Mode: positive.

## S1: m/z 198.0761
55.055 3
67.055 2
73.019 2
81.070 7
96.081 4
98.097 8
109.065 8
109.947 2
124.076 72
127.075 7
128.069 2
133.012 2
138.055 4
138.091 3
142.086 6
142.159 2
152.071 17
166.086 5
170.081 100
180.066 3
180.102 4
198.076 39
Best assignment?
The ion is C9H12NO4+. (p = 1.00). Retention 170 s.
Annotated peaks: 198.076 C9H12NO4+ (precursor); 170.081 C8H12NO3+ loss of CO; 152.071 C8H10NO2+ loss of CH2O2; 142.086 C7H12NO2+ loss of C2O2; 127.075 C7H11O2+ loss of C2HNO2; 124.076 C7H10NO+ loss of C2H2O3; 109.065 C7H9O+ loss of C2H3NO3; 98.097 C6H12N+ loss of C3O4; 81.070 C6H9+

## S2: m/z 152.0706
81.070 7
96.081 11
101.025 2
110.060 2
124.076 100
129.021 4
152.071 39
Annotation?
The ion is C8H10NO2+. (p = 1.00). Retention 177 s.
Annotated peaks: 152.071 C8H10NO2+ (precursor); 124.076 C7H10NO+ loss of CO; 96.081 C6H10N+ loss of C2O2; 81.070 C6H9+ loss of C2HNO2

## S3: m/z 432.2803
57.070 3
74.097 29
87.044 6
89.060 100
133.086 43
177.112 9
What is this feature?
The ion is C18H42NO10+. (p = 1.00). Retention 187 s.
Annotated peaks: 177.112 C8H17O4+; 133.086 C6H13O3+; 89.060 C4H9O2+; 87.044 C4H7O2+

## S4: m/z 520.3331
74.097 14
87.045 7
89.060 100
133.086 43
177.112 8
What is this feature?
The ion is C22H50NO12+. Likely class: Organooxygen compounds. (p = 0.98). Retention 213 s.
Annotated peaks: 177.112 C8H17O4+; 133.086 C6H13O3+; 89.060 C4H9O2+; 87.045 C4H7O2+

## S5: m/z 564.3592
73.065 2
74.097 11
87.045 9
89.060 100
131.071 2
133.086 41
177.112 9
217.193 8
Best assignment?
The ion is C24H54NO13+. Likely class: Organooxygen compounds. (p = 1.00). Retention 224 s.
Annotated peaks: 177.112 C8H17O4+; 133.086 C6H13O3+; 89.060 C4H9O2+; 87.045 C4H7O2+

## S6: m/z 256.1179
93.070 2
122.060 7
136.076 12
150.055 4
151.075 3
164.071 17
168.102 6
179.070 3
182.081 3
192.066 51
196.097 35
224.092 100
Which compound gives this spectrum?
The ion is C12H18NO5+. (p = 1.00). Retention 235 s.
Annotated peaks: 224.092 C11H14NO4+ loss of CH4O; 196.097 C10H14NO3+ loss of C2H4O2; 192.066 C10H10NO3+ loss of C2H8O2; 168.102 C9H14NO2+ loss of C3H4O3; 164.071 C9H10NO2+ loss of C3H8O3; 150.055 C8H8NO2+; 136.076 C8H10NO+; 122.060 C7H8NO+

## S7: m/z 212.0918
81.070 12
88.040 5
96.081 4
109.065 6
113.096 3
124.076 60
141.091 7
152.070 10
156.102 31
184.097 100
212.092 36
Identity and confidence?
The ion is C10H14NO4+. (p = 0.99). Retention 237 s.
Annotated peaks: 212.092 C10H14NO4+ (precursor); 184.097 C9H14NO3+ loss of CO; 156.102 C8H14NO2+ loss of C2O2; 152.070 C8H10NO2+ loss of C2H4O2; 141.091 C8H13O2+ loss of C2HNO2; 124.076 C7H10NO+ loss of C3H4O3; 109.065 C7H9O+; 88.040 C3H6NO2+; 81.070 C6H9+

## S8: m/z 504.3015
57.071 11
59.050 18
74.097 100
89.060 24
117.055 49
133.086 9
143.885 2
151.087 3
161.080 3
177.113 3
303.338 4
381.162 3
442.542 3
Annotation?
The ion is C21H46NO12+. Likely class: Carboxylic acids and derivatives. (p = 0.98). Retention 243 s.
Annotated peaks: 133.086 C6H13O3+; 117.055 C5H9O3+; 89.060 C4H9O2+; 59.050 C3H7O+; 57.071 C4H9+

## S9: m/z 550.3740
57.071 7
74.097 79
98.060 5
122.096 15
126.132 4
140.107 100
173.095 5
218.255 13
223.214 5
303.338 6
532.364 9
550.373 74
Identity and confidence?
Tentative composition C31H52NO7+. (p = 0.71). Retention 244 s.
Annotated peaks: 550.373 C31H52NO7+ (precursor); 532.364 C31H50NO6+ loss of H2O; 140.107 C8H14NO+; 122.096 C8H12N+; 98.060 C5H8NO+; 74.097 C4H12N+; 57.071 C4H9+

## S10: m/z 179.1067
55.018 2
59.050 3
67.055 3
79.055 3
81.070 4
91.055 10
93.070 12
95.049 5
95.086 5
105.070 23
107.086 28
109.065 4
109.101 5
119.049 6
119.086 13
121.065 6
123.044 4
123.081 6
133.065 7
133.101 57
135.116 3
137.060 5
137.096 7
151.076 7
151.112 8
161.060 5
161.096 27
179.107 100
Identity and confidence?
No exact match. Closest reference: Dihydrojasmonic Acid, CCCCCC1C(=O)CCC1CC(=O)O ([M+H-2H2O]+ 177.1274), shifted by +1.9793 (+O -CH2). Ion formula C11H15O2+. The link is tentative. Retention 250 s.
Annotated peaks: 179.107 C11H15O2+ (precursor); 161.096 C11H13O+ loss of H2O; 151.112 C10H15O+ loss of CO; 151.076 C9H11O2+ loss of C2H4; 137.096 C9H13O+ loss of C2H2O; 137.060 C8H9O2+ loss of C3H6; 135.116 C10H15+ loss of CO2; 133.101 C10H13+ loss of CH2O2; 133.065 C9H9O+ loss of C2H6O; 123.081 C8H11O+ loss of C3H4O; 123.044 C7H7O2+ loss of C4H8; 121.065 C8H9O+ loss of C3H6O; 119.086 C9H11+ loss of C2H4O2; 119.049 C8H7O+ loss of C3H8O; 109.101 C8H13+ loss of C3H2O2; 109.065 C7H9O+ loss of C4H6O; 107.086 C8H11+ loss of C3H4O2; 105.070 C8H9+ loss of C3H6O2; 95.086 C7H11+ loss of C4H4O2; 95.049 C6H7O+ loss of C5H8O; 93.070 C7H9+ loss of C4H6O2; 91.055 C7H7+ loss of C4H8O2; 81.070 C6H9+ loss of C5H6O2; 79.055 C6H7+; 67.055 C5H7+; 59.050 C3H7O+; 55.018 C3H3O+

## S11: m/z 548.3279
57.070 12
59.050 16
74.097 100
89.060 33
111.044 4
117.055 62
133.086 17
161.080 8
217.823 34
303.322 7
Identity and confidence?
The ion is C23H50NO13+. (p = 0.98). Retention 254 s.
Annotated peaks: 161.080 C7H13O4+; 133.086 C6H13O3+; 117.055 C5H9O3+; 111.044 C6H7O2+; 89.060 C4H9O2+; 59.050 C3H7O+; 57.070 C4H9+

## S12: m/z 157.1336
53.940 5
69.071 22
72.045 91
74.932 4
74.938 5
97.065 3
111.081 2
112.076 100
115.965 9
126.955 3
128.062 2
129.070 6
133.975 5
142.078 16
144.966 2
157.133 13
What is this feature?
Likely formula C8H16N2O ([M+H]+, ion C8H17N2O+). (p = 0.95). Retention 277 s.
Possible structures for C8H16N2O [M+H]+ (probability): 0.43 N,N-dimethylpiperidine-1-carboxamide, CN(C)C(=O)N1CCCCC1; 0.57 none of these
Annotated peaks: 157.133 C8H17N2O+ (precursor); 112.076 C6H10NO+ loss of C2H7N; 72.045 C3H6NO+ loss of C5H11N; 69.071 C5H9+ loss of C3H8N2O

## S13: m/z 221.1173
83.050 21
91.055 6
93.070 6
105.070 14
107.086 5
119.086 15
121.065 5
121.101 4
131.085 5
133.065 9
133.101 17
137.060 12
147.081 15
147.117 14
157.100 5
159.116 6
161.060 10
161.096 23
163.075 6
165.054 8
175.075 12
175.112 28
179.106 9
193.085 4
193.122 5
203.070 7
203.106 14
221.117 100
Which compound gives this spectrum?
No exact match. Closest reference: Terrecyclic Acid, C=C1C(=O)CC2C3CCC(C(=O)O)C12CC3(C)C ([M+H]+ 249.1485), shifted by -28.0313 (-C2H4). That gives C13H16O3 ([M+H]+). The link is tentative. Retention 289 s.
Annotated peaks: 221.117 C13H17O3+ (precursor); 179.106 C11H15O2+ loss of C2H2O; 175.112 C12H15O+ loss of CH2O2; 175.075 C11H11O2+ loss of C2H6O; 161.096 C11H13O+ loss of C2H4O2; 159.116 C12H15+ loss of CH2O3; 147.117 C11H15+ loss of C2H2O3; 147.081 C10H11O+ loss of C3H6O2; 137.060 C8H9O2+ loss of C5H8O; 133.101 C10H13+ loss of C3H4O3; 133.065 C9H9O+ loss of C4H8O2; 131.085 C10H11+ loss of C3H6O3; 121.101 C9H13+; 119.086 C9H11+; 107.086 C8H11+; 105.070 C8H9+; 93.070 C7H9+; 91.055 C7H7+

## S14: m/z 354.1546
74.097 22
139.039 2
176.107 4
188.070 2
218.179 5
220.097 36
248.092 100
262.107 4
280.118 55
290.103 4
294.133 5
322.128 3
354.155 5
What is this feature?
Likely formula C17H23NO7 ([M+H]+, ion C17H24NO7+). (p = 0.87). Retention 300 s.
Annotated peaks: 354.155 C17H24NO7+ (precursor); 280.118 C14H18NO5+ loss of C3H6O2; 248.092 C13H14NO4+; 220.097 C12H14NO3+; 176.107 C11H14NO+; 74.097 C4H12N+

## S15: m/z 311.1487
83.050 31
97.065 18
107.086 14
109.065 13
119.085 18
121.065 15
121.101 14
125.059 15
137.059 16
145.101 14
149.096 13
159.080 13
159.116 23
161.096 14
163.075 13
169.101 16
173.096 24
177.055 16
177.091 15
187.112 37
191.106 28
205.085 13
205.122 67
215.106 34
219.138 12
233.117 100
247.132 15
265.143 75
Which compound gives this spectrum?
Likely formula C16H22O6 ([M+H]+, ion C16H23O6+). (p = 0.95). Retention 338 s.
Annotated peaks: 233.117 C14H17O3+ loss of C2H6O3; 219.138 C14H19O2+ loss of C2H4O4; 215.106 C14H15O2+ loss of C2H8O4; 205.122 C13H17O2+; 191.106 C12H15O2+; 187.112 C13H15O+; 177.091 C11H13O2+; 177.055 C10H9O3+; 173.096 C12H13O+; 169.101 C13H13+; 163.075 C10H11O2+; 161.096 C11H13O+; 159.116 C12H15+; 149.096 C10H13O+; 145.101 C11H13+; 137.059 C8H9O2+; 125.059 C7H9O2+; 121.101 C9H13+; 121.065 C8H9O+; 119.085 C9H11+; 109.065 C7H9O+; 107.086 C8H11+; 97.065 C6H9O+; 83.050 C5H7O+

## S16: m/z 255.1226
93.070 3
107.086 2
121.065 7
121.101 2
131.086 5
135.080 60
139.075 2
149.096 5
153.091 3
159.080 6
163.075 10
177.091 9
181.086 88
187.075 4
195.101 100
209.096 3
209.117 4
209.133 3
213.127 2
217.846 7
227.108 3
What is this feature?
Likely formula C13H18O5 ([M+H]+, ion C13H19O5+). (p = 0.92). Retention 340 s.
Annotated peaks: 195.101 C11H15O3+ loss of C2H4O2; 187.075 C12H11O2+ loss of CH8O3; 181.086 C10H13O3+ loss of C3H6O2; 177.091 C11H13O2+ loss of C2H6O3; 163.075 C10H11O2+ loss of C3H8O3; 159.080 C11H11O+ loss of C2H8O4; 149.096 C10H13O+; 135.080 C9H11O+; 131.086 C10H11+; 121.065 C8H9O+

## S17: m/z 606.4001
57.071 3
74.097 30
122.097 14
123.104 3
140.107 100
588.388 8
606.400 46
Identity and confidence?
Best formula C34H55NO8 as [M+H]+; not identified further. Retention 354 s.
Annotated peaks: 606.400 C34H56NO8+ (precursor); 140.107 C8H14NO+; 122.097 C8H12N+; 74.097 C4H12N+

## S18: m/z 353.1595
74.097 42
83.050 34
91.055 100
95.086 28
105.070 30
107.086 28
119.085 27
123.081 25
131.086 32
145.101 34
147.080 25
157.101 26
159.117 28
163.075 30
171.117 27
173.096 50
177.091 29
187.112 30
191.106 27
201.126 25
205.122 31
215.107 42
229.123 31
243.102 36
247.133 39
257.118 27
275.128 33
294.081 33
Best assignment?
The ion is C18H25O7+. (p = 0.91). Retention 384 s.
Annotated peaks: 275.128 C16H19O4+ loss of C2H6O3; 257.118 C16H17O3+ loss of C2H8O4; 247.133 C15H19O3+; 243.102 C15H15O3+; 229.123 C15H17O2+; 215.107 C14H15O2+; 205.122 C13H17O2+; 187.112 C13H15O+; 177.091 C11H13O2+; 173.096 C12H13O+; 171.117 C13H15+; 163.075 C10H11O2+; 159.117 C12H15+; 157.101 C12H13+; 147.080 C10H11O+; 145.101 C11H13+; 131.086 C10H11+; 123.081 C8H11O+; 119.085 C9H11+; 107.086 C8H11+; 105.070 C8H9+; 95.086 C7H11+; 91.055 C7H7+; 83.050 C5H7O+

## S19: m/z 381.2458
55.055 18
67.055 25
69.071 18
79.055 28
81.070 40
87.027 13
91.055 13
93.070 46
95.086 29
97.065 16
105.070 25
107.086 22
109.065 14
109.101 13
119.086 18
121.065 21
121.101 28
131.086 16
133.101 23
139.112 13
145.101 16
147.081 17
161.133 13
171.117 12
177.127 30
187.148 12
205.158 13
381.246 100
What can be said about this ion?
Precursor ion composition C22H37O3S+; no structure assigned. Retention 388 s.
Annotated peaks: 381.246 C22H37O3S+ (precursor); 205.158 C14H21O+; 187.148 C14H19+; 177.127 C12H17O+; 171.117 C13H15+; 161.133 C12H17+; 147.081 C10H11O+; 145.101 C11H13+; 139.112 C9H15O+; 133.101 C10H13+; 131.086 C10H11+; 121.101 C9H13+; 121.065 C8H9O+; 119.086 C9H11+; 109.101 C8H13+; 109.065 C7H9O+; 107.086 C8H11+; 105.070 C8H9+; 97.065 C6H9O+; 95.086 C7H11+; 93.070 C7H9+; 91.055 C7H7+; 87.027 C4H7S+; 81.070 C6H9+; 79.055 C6H7+; 69.071 C5H9+; 67.055 C5H7+; 55.055 C4H7+

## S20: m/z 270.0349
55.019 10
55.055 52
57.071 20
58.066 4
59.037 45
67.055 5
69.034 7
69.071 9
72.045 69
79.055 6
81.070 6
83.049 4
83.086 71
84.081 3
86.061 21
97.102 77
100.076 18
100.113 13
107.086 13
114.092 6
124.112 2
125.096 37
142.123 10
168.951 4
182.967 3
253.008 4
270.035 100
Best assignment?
Best formula C12H12ClNO2S as [M+H]+; not identified further. Retention 418 s.
Annotated peaks: 270.035 C12H13ClNO2S+ (precursor); 253.008 C12H10ClO2S+ loss of NH3; 182.967 C8H4ClOS+ loss of C4H9NO; 107.086 C8H11+; 100.076 C5H10NO+; 86.061 C4H8NO+; 83.086 C6H11+; 83.049 C5H7O+; 81.070 C6H9+; 79.055 C6H7+; 72.045 C3H6NO+; 69.071 C5H9+; 69.034 C4H5O+; 67.055 C5H7+; 58.066 C3H8N+; 57.071 C4H9+; 55.055 C4H7+; 55.019 C3H3O+

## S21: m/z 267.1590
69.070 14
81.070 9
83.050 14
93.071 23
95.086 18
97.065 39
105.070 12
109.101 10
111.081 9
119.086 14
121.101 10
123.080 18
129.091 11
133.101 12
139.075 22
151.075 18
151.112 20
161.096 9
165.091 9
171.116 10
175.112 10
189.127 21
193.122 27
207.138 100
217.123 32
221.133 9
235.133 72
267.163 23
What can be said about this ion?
The ion is C15H23O4+. (p = 1.00). Retention 423 s.
Annotated peaks: 267.163 C15H23O4+ (precursor); 235.133 C14H19O3+ loss of CH4O; 217.123 C14H17O2+ loss of CH6O2; 207.138 C13H19O2+ loss of C2H4O2; 193.122 C12H17O2+ loss of C3H6O2; 189.127 C13H17O+ loss of C2H6O3; 175.112 C12H15O+ loss of C3H8O3; 171.116 C13H15+ loss of C2H8O4; 165.091 C10H13O2+; 161.096 C11H13O+; 151.112 C10H15O+; 151.075 C9H11O2+; 139.075 C8H11O2+; 133.101 C10H13+; 129.091 C7H13O2+; 123.080 C8H11O+; 121.101 C9H13+; 119.086 C9H11+; 111.081 C7H11O+; 109.101 C8H13+; 105.070 C8H9+; 97.065 C6H9O+; 95.086 C7H11+; 93.071 C7H9+; 83.050 C5H7O+; 81.070 C6H9+; 69.070 C5H9+

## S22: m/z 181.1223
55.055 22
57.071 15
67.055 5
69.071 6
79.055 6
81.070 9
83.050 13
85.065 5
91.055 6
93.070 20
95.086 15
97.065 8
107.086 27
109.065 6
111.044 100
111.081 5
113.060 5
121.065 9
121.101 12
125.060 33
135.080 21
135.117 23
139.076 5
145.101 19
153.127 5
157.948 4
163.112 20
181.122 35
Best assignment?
Likely formula C11H16O2 ([M+H]+, ion C11H17O2+). (p = 0.84). Retention 439 s.
Annotated peaks: 181.122 C11H17O2+ (precursor); 163.112 C11H15O+ loss of H2O; 153.127 C10H17O+ loss of CO; 145.101 C11H13+ loss of 2 H2O; 139.076 C8H11O2+ loss of C3H6; 135.117 C10H15+ loss of CH2O2; 135.080 C9H11O+ loss of C2H6O; 125.060 C7H9O2+ loss of C4H8; 121.101 C9H13+ loss of C2H4O2; 121.065 C8H9O+ loss of C3H8O; 113.060 C6H9O2+ loss of C5H8; 111.081 C7H11O+ loss of C4H6O; 111.044 C6H7O2+ loss of C5H10; 109.065 C7H9O+ loss of C4H8O; 107.086 C8H11+ loss of C3H6O2; 97.065 C6H9O+ loss of C5H8O; 95.086 C7H11+ loss of C4H6O2; 93.070 C7H9+ loss of C4H8O2; 91.055 C7H7+ loss of C4H10O2; 85.065 C5H9O+ loss of C6H8O; 83.050 C5H7O+ loss of C6H10O; 81.070 C6H9+; 79.055 C6H7+; 69.071 C5H9+; 67.055 C5H7+; 57.071 C4H9+; 55.055 C4H7+

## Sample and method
Source given for the study: environmental samples
MS platform: Q Exactive
Sample: method: LC-MS/MS positive mode, Q Exactive
Dataset: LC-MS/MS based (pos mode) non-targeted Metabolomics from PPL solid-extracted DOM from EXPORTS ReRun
